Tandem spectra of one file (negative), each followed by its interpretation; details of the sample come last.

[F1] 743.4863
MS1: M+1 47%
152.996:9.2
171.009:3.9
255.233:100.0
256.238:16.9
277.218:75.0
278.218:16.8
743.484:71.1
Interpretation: Level 3: PG 16:0_18:3 | C40H73O10P | [M-H]-. Retention 3.6 min. CE 20.
Assigned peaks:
152.996: C3H6O5P-
255.233: C16H31O2-
277.218: C18H29O2-
743.484: C40H72O10P- precursor

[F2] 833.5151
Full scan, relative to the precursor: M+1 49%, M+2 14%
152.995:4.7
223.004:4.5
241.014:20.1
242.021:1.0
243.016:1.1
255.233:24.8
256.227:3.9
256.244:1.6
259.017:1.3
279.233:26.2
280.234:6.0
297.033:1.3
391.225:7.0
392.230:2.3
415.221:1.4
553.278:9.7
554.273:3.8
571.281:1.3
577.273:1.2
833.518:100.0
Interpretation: Head-group and chain ions give phosphatidylinositol: PI 16:0_18:2, C43H79O13P, [M-H]-. Retention 3.7 min. CE 20.
Assigned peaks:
152.995: C3H6O5P-
255.233: C16H31O2-
259.017: C13H8O4P-
279.233: C18H31O2-
391.225: C19H36O6P-
553.278: C25H46O11P-
833.518: C43H78O13P- precursor

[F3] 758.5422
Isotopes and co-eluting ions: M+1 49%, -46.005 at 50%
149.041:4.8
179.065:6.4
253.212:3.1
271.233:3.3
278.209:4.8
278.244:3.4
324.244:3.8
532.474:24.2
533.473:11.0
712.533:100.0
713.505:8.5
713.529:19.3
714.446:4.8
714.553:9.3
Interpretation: Ion formula C41H76NO11-; adduct and structure open. Retention 3.8 min. CE 20.
Assigned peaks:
532.474: C34H62NO3-
533.473: C38H61O-
712.533: C40H74NO9-
714.553: C40H76NO9-

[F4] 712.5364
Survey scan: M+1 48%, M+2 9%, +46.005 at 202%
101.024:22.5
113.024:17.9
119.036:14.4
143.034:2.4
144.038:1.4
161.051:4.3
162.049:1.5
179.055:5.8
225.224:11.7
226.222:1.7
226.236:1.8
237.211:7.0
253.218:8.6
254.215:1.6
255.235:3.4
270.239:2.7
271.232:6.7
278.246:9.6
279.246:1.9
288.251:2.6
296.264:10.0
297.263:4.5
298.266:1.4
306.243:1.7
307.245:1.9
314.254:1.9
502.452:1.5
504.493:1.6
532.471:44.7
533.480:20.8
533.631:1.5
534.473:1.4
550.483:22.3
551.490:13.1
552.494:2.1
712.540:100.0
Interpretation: Likely formula C40H75NO9 ([M-H]-, ion C40H74NO9-). Class: Sphingolipids. Retention 3.8 min. CE 20.
Assigned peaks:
101.024: C4H5O3-
113.024: C5H5O3-
119.036: C4H7O4-
143.034: C6H7O4-
179.055: C6H11O6-
225.224: C15H29O-
253.218: C16H29O2-
307.245: C23H31-
532.471: C34H62NO3-
533.480: C31H65O6-
550.483: C34H64NO4-
712.540: C40H74NO9- precursor

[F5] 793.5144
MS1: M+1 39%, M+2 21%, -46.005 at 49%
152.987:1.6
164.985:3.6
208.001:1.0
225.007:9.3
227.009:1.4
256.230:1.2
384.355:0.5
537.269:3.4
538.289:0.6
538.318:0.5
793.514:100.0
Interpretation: [M-H]- of SQDG 32:0, C41H78O12S (rule-based lipid annotation). Retention 3.8 min. CE 20.
Assigned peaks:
152.987: C3H5O5S-
225.007: C6H9O7S-
793.514: C41H77O12S- precursor

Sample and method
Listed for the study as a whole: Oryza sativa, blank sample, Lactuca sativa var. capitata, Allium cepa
MS platform: Waters Xevo G2 Q-Tof
Sample metadata: tissue: leaf, stem; organism: Allium fistulosum
Project: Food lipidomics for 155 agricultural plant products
